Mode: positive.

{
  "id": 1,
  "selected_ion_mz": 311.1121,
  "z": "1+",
  "peakList": [[95.0855, 8, "C7H11+"], [101.0598, 8, "C5H9O2+"], [107.0856, 8, "C8H11+"], [129.0543, 12, "C6H9O3+"], [133.0645, 10, "C9H9O+"], [147.0439, 100, "C9H7O2+"], [151.0726, 9], [163.0724, 12], [165.0909, 78, "C10H13O2+"], [193.0858, 17, "C11H13O3+"], [194.1536, 10], [212.1645, 12], [233.1502, 10], [255.1149, 18], [263.1278, 8], [265.1594, 11], [275.1610, 8], [283.1688, 13], [293.1170, 14], [293.1515, 18], [293.2104, 8], [294.2425, 9]]
}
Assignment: Likely formula C15H18O7 ([M+H]+, ion C15H19O7+). Estimated probability 0.93. Elutes at 554 s.

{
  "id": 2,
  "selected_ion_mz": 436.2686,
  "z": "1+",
  "peakList": [[108.0443, 7], [135.0801, 12, "C9H11O+"], [209.1168, 100, "C12H17O3+"]]
}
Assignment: Likely formula C24H34O6 ([M+NH4]+, ion C24H38NO6+). Class: Benzene and substituted derivatives. Estimated probability 0.98. Elutes at 571 s.
Ranked candidates for C24H34O6 [M+NH4]+: CC(C)OCC(O)COc1ccc(C(C)(C)c2ccc(OCC(O)CO)cc2)cc1 0.49; not listed 0.51

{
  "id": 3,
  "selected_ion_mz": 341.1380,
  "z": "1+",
  "peakList": [[91.0542, 100, "C7H7+"], [95.0491, 7, "C6H7O+"], [99.0440, 5, "C5H7O2+"], [105.0334, 12, "C7H5O+"], [107.0491, 39, "C7H7O+"], [143.0854, 4, "C11H11+"], [171.0804, 4, "C12H11O+"], [175.0752, 5, "C11H11O2+"], [179.0701, 27, "C10H11O3+"], [197.0960, 7, "C14H13O+"], [323.1644, 6], [323.1993, 6], [324.9864, 9]]
}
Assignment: Likely formula C20H20O5 ([M+H]+, ion C20H21O5+). Estimated probability 0.98. Elutes at 618 s.

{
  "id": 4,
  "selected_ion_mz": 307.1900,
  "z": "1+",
  "peakList": [[107.0491, 8, "C7H7O+"], [145.0858, 10, "C7H13O3+"], [149.0595, 11, "C9H9O2+"], [163.1116, 52, "C11H15O+"], [177.0909, 6, "C11H13O2+"], [233.1533, 94, "C15H21O2+"], [251.0466, 4], [251.1274, 12, "C14H19O4+"], [307.1899, 100, "C18H27O4+ (precursor)"]]
}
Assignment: Composition C18H27O4+; not identified further. Estimated probability 0.94. Elutes at 720 s.

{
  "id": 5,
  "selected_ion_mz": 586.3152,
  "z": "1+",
  "peakList": [[135.0802, 100, "C9H11O+"], [173.0959, 8, "C12H13O+"], [191.1065, 41, "C12H15O2+"], [285.1481, 19, "C18H21O3+"], [325.1796, 22, "C21H25O3+"], [419.2211, 12, "C27H31O4+"], [475.2474, 8, "C30H35O5+"], [569.2891, 22, "C36H41O6+"]]
}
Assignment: Likely formula C36H40O6 ([M+NH4]+, ion C36H44NO6+). Estimated probability 0.98. Elutes at 757 s.
Ranked candidates for C36H40O6 [M+NH4]+: CC(C)(c1ccc(O)cc1)c1ccc(OCC(O)COc2ccc(C(C)(C)c3ccc(OCC4CO4)cc3)cc2)cc1 0.56; CC1(C)c2ccc(cc2)OCC(O)COc2ccc(cc2)C(C)(C)c2ccc(cc2)OCC(O)COc2ccc1cc2 0.12; not listed 0.32

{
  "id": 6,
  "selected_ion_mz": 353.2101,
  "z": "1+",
  "peakList": [[95.0854, 1, "C7H11+"], [119.0855, 1, "C9H11+"], [121.1016, 1, "C9H13+"], [133.0647, 3, "C9H9O+"], [195.1377, 1, "C12H19O2+"], [229.1222, 2, "C15H17O2+"], [245.1178, 1, "C15H17O3+"], [255.1378, 11, "C17H19O2+"], [267.1379, 1, "C18H19O2+"], [269.1535, 1, "C18H21O2+"], [270.2788, 1], [279.1346, 1], [293.1899, 3, "C21H25O+"], [296.1404, 3, "C19H20O3+•"], [297.1462, 11], [297.1763, 1], [307.2059, 1, "C22H27O+"], [309.1844, 1, "C21H25O2+"], [311.2004, 12, "C21H27O2+"], [325.2159, 1, "C22H29O2+"], [335.1997, 6, "C23H27O2+"], [353.2103, 100, "C23H29O3+ (precursor)"]]
}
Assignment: Composition C23H29O3+; not identified further. Estimated probability 0.97. Elutes at 808 s.

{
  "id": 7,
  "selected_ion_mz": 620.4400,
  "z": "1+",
  "peakList": [[103.0390, 20, "C4H7O3+"], [121.0648, 24, "C8H9O+"], [131.0702, 7, "C6H11O3+"], [133.0858, 100, "C6H13O3+"], [135.0805, 6, "C9H11O+"], [147.0803, 15, "C10H11O+"], [149.0960, 6, "C10H13O+"], [163.1116, 6, "C11H15O+"], [165.0909, 26, "C10H13O2+"], [173.0960, 7, "C12H13O+"], [177.1121, 19, "C8H17O4+"], [191.1065, 6, "C12H15O2+"], [209.1171, 12, "C12H17O3+"], [233.1899, 51, "C16H25O+"], [251.1642, 6, "C15H23O3+"], [259.2055, 6, "C18H27O+"], [277.2162, 82, "C18H29O2+"]]
}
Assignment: Likely formula C32H58O10 ([M+NH4]+, ion C32H62NO10+). Class: Benzene and substituted derivatives. Estimated probability 0.98. Elutes at 831 s.
Ranked candidates for C32H58O10 [M+NH4]+: Igepal CA, CC(C)(C)CC(C)(C)c1ccc(OCCOCCOCCOCCOCCOCCOCCOCCOCCO)cc1 0.44; CCCCCCCCc1ccc(OCCOCCOCCOCCOCCOCCOCCOCCOCCO)cc1 0.14; not listed 0.42

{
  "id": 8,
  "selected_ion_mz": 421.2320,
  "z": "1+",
  "peakList": [[146.9816, 27, "C2H5NaO4P+"], [203.0442, 6, "C6H13NaO4P+"], [221.0548, 10, "C6H15NaO5P+"], [269.1272, 8], [321.1434, 52, "C12H27NaO6P+"], [351.2053, 6], [421.2322, 100, "C18H39NaO7P+ (precursor)"]]
}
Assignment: Likely formula C18H39O7P ([M+Na]+, ion C18H39NaO7P+). Estimated probability 0.99. Elutes at 848 s.
Ranked candidates for C18H39O7P [M+Na]+: Tri(butoxyethyl)phosphate, CCCCOCCOP(=O)(OCCOCCCC)OCCOCCCC 0.17; not listed 0.83

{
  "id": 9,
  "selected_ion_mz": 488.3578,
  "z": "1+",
  "peakList": [[103.0390, 100, "C4H7O3+"], [104.0425, 8], [121.0647, 52, "C8H9O+"], [133.0858, 77], [147.0650, 7, "C6H11O4+"], [147.0802, 15, "C10H11O+"], [165.0909, 56, "C10H13O2+"], [177.1118, 15], [191.1062, 4, "C12H15O2+"], [209.1171, 21, "C12H17O3+"], [233.1898, 28, "C16H25O+"], [247.2047, 9, "C17H27O+"], [271.1544, 6, "C14H23O5+"], [277.2161, 50], [291.2319, 8], [292.2354, 4], [359.2061, 24, "C18H31O7+"], [387.2096, 9], [471.3280, 4]]
}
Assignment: Likely formula C26H46O7 ([M+NH4]+, ion C26H50NO7+). Class: Benzene and substituted derivatives. Estimated probability 0.95. Elutes at 872 s.
Ranked candidates for C26H46O7 [M+NH4]+: CC(C)(C)CC(C)(C)c1ccc(OCCOCCOCCOCCOCCOCCO)cc1 0.60; not listed 0.40

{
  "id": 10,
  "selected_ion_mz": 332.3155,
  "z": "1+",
  "peakList": [[97.1012, 1, "C7H13+"], [106.0863, 6, "C4H12NO2+"], [118.0862, 3, "C5H12NO2+"], [122.0811, 6, "C4H12NO3+"], [150.1124, 2, "C6H16NO3+"], [233.1507, 1], [261.1459, 2], [262.1494, 1], [270.2790, 14, "C17H36NO+"], [284.2948, 1, "C18H38NO+"], [303.2297, 1], [304.2324, 2], [314.3054, 10, "C19H40NO2+"], [332.3158, 100, "C19H42NO3+ (precursor)"]]
}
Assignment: Likely formula C19H41NO3 ([M+H]+, ion C19H42NO3+). Estimated probability 0.77. Elutes at 900 s.
Ranked candidates for C19H41NO3 [M+H]+: CCCCCCCCCCCCCCC[N+]([O-])(CCO)CCO (in silico) 0.13; not listed 0.87

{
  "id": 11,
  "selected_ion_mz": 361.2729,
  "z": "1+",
  "peakList": [[91.0542, 38, "C7H7+"], [93.0699, 42, "C7H9+"], [95.0855, 46, "C7H11+"], [101.0597, 49, "C5H9O2+"], [105.0698, 34, "C8H9+"], [107.0855, 31, "C8H11+"], [109.1010, 17, "C8H13+"], [117.0697, 15, "C9H9+"], [119.0855, 56, "C9H11+"], [121.1010, 31, "C9H13+"], [129.0544, 43, "C6H9O3+"], [131.0854, 21, "C10H11+"], [133.1011, 39, "C10H13+"], [135.1168, 15, "C10H15+"], [145.1008, 15, "C11H13+"], [147.1167, 19, "C11H15+"], [157.1009, 17, "C12H13+"], [161.1323, 16, "C12H17+"], [171.1166, 17, "C13H15+"], [203.1793, 29, "C15H23+"], [261.1455, 15], [361.2718, 100, "C23H37O3+ (precursor)"]]
}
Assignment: Composition C23H37O3+; not identified further. Estimated probability 1.00. Elutes at 945 s.

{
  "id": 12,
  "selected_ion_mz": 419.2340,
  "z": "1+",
  "peakList": [[104.0704, 6], [122.0809, 4], [135.0801, 6, "C9H11O+"], [159.1014, 25], [251.0466, 56, "C12H12O4P+"], [307.1090, 100, "C16H20O4P+"], [363.1717, 65, "C20H28O4P+"], [365.2030, 5], [389.1791, 16], [401.1791, 59]]
}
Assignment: Likely formula C24H35O4P ([M+H]+, ion C24H36O4P+). Estimated probability 0.95. Elutes at 954 s.
Ranked candidates for C24H35O4P [M+H]+: CC(C)(C)c1ccc(OP(=O)(O)Oc2ccccc2C(C)(C)C)c(C(C)(C)C)c1 0.07; CCCCOP(=O)(Oc1ccc(C(C)(C)C)cc1)Oc1ccc(C(C)(C)C)cc1 (in silico) 0.06; not listed 0.87

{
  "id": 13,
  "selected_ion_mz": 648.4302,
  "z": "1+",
  "peakList": [[103.0389, 100, "C4H7O3+"], [121.0647, 12, "C8H9O+"], [133.0857, 23, "C6H13O3+"], [147.0650, 10, "C6H11O4+"], [147.0801, 7, "C10H11O+"], [165.0908, 15, "C10H13O2+"], [177.1118, 5, "C8H17O4+"], [209.1168, 5, "C12H17O3+"], [247.2052, 18, "C17H27O+"], [261.2210, 9], [291.2314, 27, "C19H31O2+"], [305.2469, 13]]
}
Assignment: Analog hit: Nonoxynol-9 | CCCCCCCCCc1ccc(OCCOCCOCCOCCOCCOCCOCCOCCOCCO)cc1 | [M+NH4]+ | delta +13.9793 | +O -H2. Likely C33H58O11, observed as [M+NH4]+. The link is tentative. Elutes at 957 s.

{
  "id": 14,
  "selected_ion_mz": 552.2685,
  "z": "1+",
  "peakList": [[103.0390, 13, "C4H7O3+"], [120.9661, 56], [145.9977, 4, "C2H6NNaO3P+"], [164.0082, 70, "C2H8NNaO4P+"], [222.9976, 5, "C4H9NaO7P+"], [389.2678, 13], [411.2502, 100], [463.2220, 37], [509.2264, 30, "C24H39NaO8P+"]]
}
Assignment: Likely formula C26H44NO8P ([M+Na]+, ion C26H44NNaO8P+). Class: Glycerophospholipids. Estimated probability 0.98. Elutes at 969 s.
Ranked candidates for C26H44NO8P [M+Na]+: CCCCCC=CCC=CCC=CCC=CCCCC(=O)OC(COC=O)COP(=O)(O)OCCN (in silico) 0.14; CCCCCC=CCC=CCC=CCC=CCCCC(=O)OCC(COP(=O)(O)OCCN)OC=O (in silico) 0.06; not listed 0.80

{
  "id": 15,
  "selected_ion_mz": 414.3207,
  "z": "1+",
  "peakList": [[108.9047, 5], [121.0645, 60, "C8H9O+"], [133.0854, 45], [165.0905, 72, "C10H13O2+"], [177.1116, 6], [186.8016, 5], [209.1171, 21, "C12H17O3+"], [247.2036, 8], [271.1533, 100, "C14H23O5+"], [287.8167, 6], [291.2314, 14], [297.1226, 6], [368.2057, 7]]
}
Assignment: Likely formula C23H40O5 ([M+NH4]+, ion C23H44NO5+). Estimated probability 0.99. Elutes at 972 s.
Ranked candidates for C23H40O5 [M+NH4]+: CCCCCCC(C)(C)c1ccc(OCCOCCOCCOCCO)cc1 0.19; not listed 0.81

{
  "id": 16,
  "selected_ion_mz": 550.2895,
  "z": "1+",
  "peakList": [[120.9660, 67], [145.9975, 6, "C2H6NNaO3P+"], [164.0080, 79, "C2H8NNaO4P+"], [184.0731, 11], [195.0026, 5, "C3H9NaO6P+"], [387.2886, 100], [409.2704, 69, "C25H38NaO3+"], [439.2218, 8], [489.2363, 4, "C25H39NaO6P+"], [504.2456, 5, "C25H40NNaO6P+"], [507.2477, 58, "C25H41NaO7P+"]]
}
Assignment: Composition C27H46NNaO7P+; not identified further. Class: Glycerophospholipids. Estimated probability 0.96. Elutes at 981 s.

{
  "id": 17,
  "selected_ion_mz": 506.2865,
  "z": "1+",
  "peakList": [[365.2682, 100, "C22H37O4+"]]
}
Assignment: Composition C24H45NO8P+; not identified further. Class: Glycerophospholipids. Estimated probability 0.98. Elutes at 993 s.

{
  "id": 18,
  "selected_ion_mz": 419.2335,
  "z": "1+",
  "peakList": [[123.0803, 4, "C8H11O+"], [135.0802, 14, "C9H11O+"], [159.1014, 12], [163.0151, 5, "C5H8O4P+"], [251.0466, 45, "C12H12O4P+"], [307.1089, 100, "C16H20O4P+"], [363.1713, 85, "C20H28O4P+"], [389.1777, 5], [401.1790, 18]]
}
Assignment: Likely formula C24H35O4P ([M+H]+, ion C24H36O4P+). Estimated probability 0.94. Elutes at 1017 s.
Ranked candidates for C24H35O4P [M+H]+: CC(C)(C)c1ccc(OP(=O)(O)Oc2ccccc2C(C)(C)C)c(C(C)(C)C)c1 0.07; CCCCOP(=O)(Oc1ccc(C(C)(C)C)cc1)Oc1ccc(C(C)(C)C)cc1 (in silico) 0.06; not listed 0.87

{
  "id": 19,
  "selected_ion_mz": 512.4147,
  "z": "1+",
  "peakList": [[97.1012, 5, "C7H13+"], [106.0498, 8], [111.1167, 4, "C8H15+"], [117.0909, 7, "C6H13O2+"], [133.0857, 100, "C6H13O3+"], [177.1119, 24, "C8H17O4+"], [225.2209, 5, "C15H29O+"], [253.1433, 4, "C14H21O4+"], [257.2471, 5, "C16H33O2+"], [327.2012, 8, "C14H31O8+"]]
}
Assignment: Likely formula C26H54O8 ([M+NH4]+, ion C26H58NO8+). Estimated probability 0.91. Elutes at 1027 s.
Ranked candidates for C26H54O8 [M+NH4]+: Dodecylheptaglycol, CCCCCCCCCCCCOCCOCCOCCOCCOCCOCCOCCO 0.21; CCCCCCCCCCC(C)OCCOCCOCCOCCOCCOCCOCCO (in silico) 0.04; CCCCCCCC(CCCC)OCCOCCOCCOCCOCCOCCOCCO 0.04; not listed 0.71

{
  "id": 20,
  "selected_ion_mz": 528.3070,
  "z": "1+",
  "peakList": [[91.0542, 7, "C7H7+"], [93.0699, 11, "C7H9+"], [95.0854, 8, "C7H11+"], [97.1012, 8, "C7H13+"], [105.0698, 7, "C8H9+"], [107.0491, 15, "C7H7O+"], [107.0858, 5, "C8H11+"], [111.1168, 10, "C8H15+"], [119.0854, 8, "C9H11+"], [121.1012, 7, "C9H13+"], [125.1328, 4, "C9H17+"], [131.0852, 7, "C10H11+"], [133.1012, 7, "C10H13+"], [255.1381, 4, "C17H19O2+"], [305.1166, 15], [361.1789, 47, "C17H30O6P+"], [387.2884, 100, "C25H39O3+"], [417.2413, 6, "C21H38O6P+"]]
}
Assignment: Level 3: LPE 22:5 | C27H46NO7P | [M+H]+. Double-bond position and branching are not determined. Elutes at 1042 s.

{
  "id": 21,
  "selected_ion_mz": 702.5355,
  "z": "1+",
  "peakList": [[97.1012, 6, "C7H13+"], [117.0909, 15, "C6H13O2+"], [131.0700, 6, "C6H11O3+"], [133.0856, 100, "C6H13O3+"], [177.1118, 24, "C8H17O4+"], [184.0733, 9], [339.2890, 14, "C21H39O3+"]]
}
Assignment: Likely formula C35H72O12 ([M+NH4]+, ion C35H76NO12+). Class: Organooxygen compounds. Estimated probability 0.96. Elutes at 1059 s.
Ranked candidates for C35H72O12 [M+NH4]+: CCCCCCCCCCCCCOCCOCCOCCOCCOCCOCCOCCOCCOCCOCCOCCO 0.24; CC(C)CCCCCCCCCCOCCOCCOCCOCCOCCOCCOCCOCCOCCOCCOCCO 0.11; not listed 0.65

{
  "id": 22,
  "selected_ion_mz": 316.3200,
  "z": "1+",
  "peakList": [[102.0916, 3, "C5H12NO+"], [106.0865, 15, "C4H12NO2+"], [107.0897, 1], [298.3113, 3, "C19H40NO+"], [299.3147, 1], [316.3214, 100, "C19H42NO2+ (precursor)"]]
}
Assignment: Likely formula C19H41NO2 ([M+H]+, ion C19H42NO2+). Estimated probability 0.91. Elutes at 1066 s.
Ranked candidates: 2-[2-hydroxyethyl(pentadecyl)amino]ethanol, CCCCCCCCCCCCCCCN(CCO)CCO as [M+H]+ 0.47; Methyl stearate, CCCCCCCCCCCCCCCCCC(=O)OC as [M+NH4]+ 0.17; FA 19:0, CCCCCCCCCCCCCCCCCCC(=O)O as [M+NH4]+ 0.14; not listed 0.22

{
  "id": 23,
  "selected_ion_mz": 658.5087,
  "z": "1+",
  "peakList": [[97.1012, 4, "C7H13+"], [117.0910, 13, "C6H13O2+"], [131.0703, 5, "C6H11O3+"], [133.0858, 100, "C6H13O3+"], [177.1121, 25, "C8H17O4+"], [270.2787, 7, "C17H36NO+"], [551.3547, 6], [640.4418, 8]]
}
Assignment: Likely formula C33H68O11 ([M+NH4]+, ion C33H72NO11+). Class: Organooxygen compounds. Estimated probability 0.95. Elutes at 1075 s.
Ranked candidates for C33H68O11 [M+NH4]+: CC(C)CCCCCCCCCCOCCOCCOCCOCCOCCOCCOCCOCCOCCOCCO 0.24; C13-Alcohol-10-ethoxylate, CCCCCCCCCCCCCOCCOCCOCCOCCOCCOCCOCCOCCOCCOCCO 0.20; not listed 0.56

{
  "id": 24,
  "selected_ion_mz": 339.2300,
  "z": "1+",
  "peakList": [[93.0699, 3, "C7H9+"], [95.0855, 13, "C7H11+"], [97.1012, 10, "C7H13+"], [107.0854, 4, "C8H11+"], [109.1011, 10, "C8H13+"], [111.1167, 5, "C8H15+"], [121.1011, 12, "C9H13+"], [123.1167, 4, "C9H15+"], [135.1167, 13, "C10H15+"], [139.1115, 3, "C9H15O+"], [149.1323, 7, "C11H17+"], [153.1272, 2, "C10H17O+"], [163.1479, 3, "C12H19+"], [219.1741, 60, "C15H23O+"], [247.2418, 4], [265.2522, 5], [283.1696, 5, "C19H23O2+"], [339.2314, 100, "C23H31O2+ (precursor)"]]
}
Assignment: Composition C23H31O2+; not identified further. Estimated probability 0.97. Elutes at 1088 s.

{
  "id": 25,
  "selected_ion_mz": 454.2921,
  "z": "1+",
  "peakList": [[282.2794, 5, "C18H36NO+"], [313.2736, 100, "C19H37O3+"], [341.2112, 8], [364.2082, 5], [365.2025, 18], [383.2137, 14], [397.2735, 27], [398.2770, 13], [415.3174, 18], [416.3218, 6], [454.2983, 31]]
}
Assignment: Fragments are those of a lysophosphatidylethanolamine. Mass fits LPE 16:0, C21H44NO7P, as [M+H]+. Branching and the place of the chain on the backbone are not determined. Elutes at 1101 s.

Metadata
Species: Homo sapiens
Acquired on: LTQ Orbitrap Velos
Preparation in this study: Lipids extracted from infected cells; LC-MS on LTQ Orbitrap Velos in positive ionization mode.
Strain: 2B4
Time: 36 h post-infection
Dose: MOI 5
Method: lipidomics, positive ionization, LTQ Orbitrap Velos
Material: cells
Treatment: icSARS-CoV infection
Project: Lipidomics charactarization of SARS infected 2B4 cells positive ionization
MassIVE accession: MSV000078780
